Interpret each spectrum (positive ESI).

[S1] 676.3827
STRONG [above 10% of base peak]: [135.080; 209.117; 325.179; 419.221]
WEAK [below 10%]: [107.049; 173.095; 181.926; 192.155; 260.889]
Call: Ion C40H54NO8+, likely [M+NH4]+ of C40H50O8; structure open. Class: Benzene and substituted derivatives. Estimated probability 0.96. Elutes at 15.6 min.
Assigned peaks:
- 107.049 = C7H7O+
- 135.080 = C9H11O+
- 209.117 = C12H17O3+
- 325.179 = C21H25O3+
- 419.221 = C27H31O4+

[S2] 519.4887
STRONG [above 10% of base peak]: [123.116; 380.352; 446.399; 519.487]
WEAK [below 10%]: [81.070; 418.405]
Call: Tentative composition C33H63N2O2+. Estimated probability 0.79. Elutes at 16.7 min.
Assigned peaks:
- 123.116 = C9H15+
- 380.352 = C24H46NO2+
- 446.399 = C29H52NO2+
- 519.487 = C33H63N2O2+ (precursor)

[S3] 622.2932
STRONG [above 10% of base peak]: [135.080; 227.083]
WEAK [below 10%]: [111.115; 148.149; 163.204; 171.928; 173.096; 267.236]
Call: Ion C36H45ClNO6+, likely [M+NH4]+ of C36H41ClO6; structure open. Class: Benzene and substituted derivatives. Estimated probability 0.94. Elutes at 15.6 min.
Assigned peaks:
- 135.080 = C9H11O+
- 173.096 = C12H13O+
- 227.083 = C12H16ClO2+
Candidates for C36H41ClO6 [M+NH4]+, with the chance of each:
- CC(C)(c1ccc(O)cc1)c1ccc(OCC(O)COc2ccc(C(C)(C)c3ccc(OCC(O)CCl)cc3)cc2)cc1 (in silico) 0.23
- not listed 0.77

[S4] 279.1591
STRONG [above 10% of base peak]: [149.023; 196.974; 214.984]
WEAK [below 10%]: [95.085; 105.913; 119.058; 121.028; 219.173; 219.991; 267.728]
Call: Ion C16H23O4+, likely [M+H]+ of C16H22O4; structure open. Class: Benzene and substituted derivatives. Estimated probability 0.95. Elutes at 15.5 min.
Assigned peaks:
- 95.085 = C7H11+
- 121.028 = C7H5O2+
- 149.023 = C8H5O3+
Candidates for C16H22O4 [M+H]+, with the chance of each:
- Dibutyl phthalate, CCCCOC(=O)c1ccccc1C(=O)OCCCC 0.49
- Diisobutyl phthalate, CC(C)COC(=O)c1ccccc1C(=O)OCC(C)C 0.04
- not listed 0.47

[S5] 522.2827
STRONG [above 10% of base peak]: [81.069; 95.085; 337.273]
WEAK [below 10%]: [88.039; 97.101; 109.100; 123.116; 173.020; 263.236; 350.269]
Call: The ion is C24H45NO9P+. Class: Glycerophospholipids. Estimated probability 1.00. Elutes at 17.4 min.
Assigned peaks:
- 81.069 = C6H9+
- 88.039 = C3H6NO2+
- 95.085 = C7H11+
- 97.101 = C7H13+
- 109.100 = C8H13+
- 123.116 = C9H15+
- 173.020 = C3H10O6P+
- 263.236 = C18H31O+
- 337.273 = C21H37O3+

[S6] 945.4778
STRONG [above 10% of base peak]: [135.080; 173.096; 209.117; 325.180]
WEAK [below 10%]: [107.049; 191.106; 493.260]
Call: The ion is C57H69O12+. Class: Benzene and substituted derivatives. Estimated probability 0.94. Elutes at 15.4 min.
Assigned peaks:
- 107.049 = C7H7O+
- 135.080 = C9H11O+
- 173.096 = C12H13O+
- 209.117 = C12H17O3+

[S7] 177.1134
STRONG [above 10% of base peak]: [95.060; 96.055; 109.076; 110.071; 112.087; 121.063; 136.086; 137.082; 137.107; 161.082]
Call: Tentative composition C9H13N4+. Another ion of the same compound would help confirm this. Estimated probability 0.77. Elutes at 16.8 min.
Assigned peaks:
- 95.060 = C5H7N2+
- 96.055 = C4H6N3+
- 109.076 = C6H9N2+
- 110.071 = C5H8N3+
- 112.087 = C5H10N3+
- 121.063 = C6H7N3+•
- 136.086 = C7H10N3+
- 137.082 = C6H9N4+
- 137.107 = C8H13N2+
- 161.082 = C8H9N4+

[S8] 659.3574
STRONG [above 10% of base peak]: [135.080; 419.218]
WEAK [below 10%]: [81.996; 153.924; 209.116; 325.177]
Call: The ion is C40H51O8+. Another ion of the same compound would help confirm this. Estimated probability 0.94. Elutes at 15.5 min.
Assigned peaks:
- 135.080 = C9H11O+
- 209.116 = C12H17O3+

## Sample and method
Source: Sorghum bicolor
MS platform: Orbitrap Fusion
Material: root
Method: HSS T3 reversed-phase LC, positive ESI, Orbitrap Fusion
Strain: accession PI29
Project: Sorghum Root Metabolomics
Keywords: Sorghum, root, plant
MassIVE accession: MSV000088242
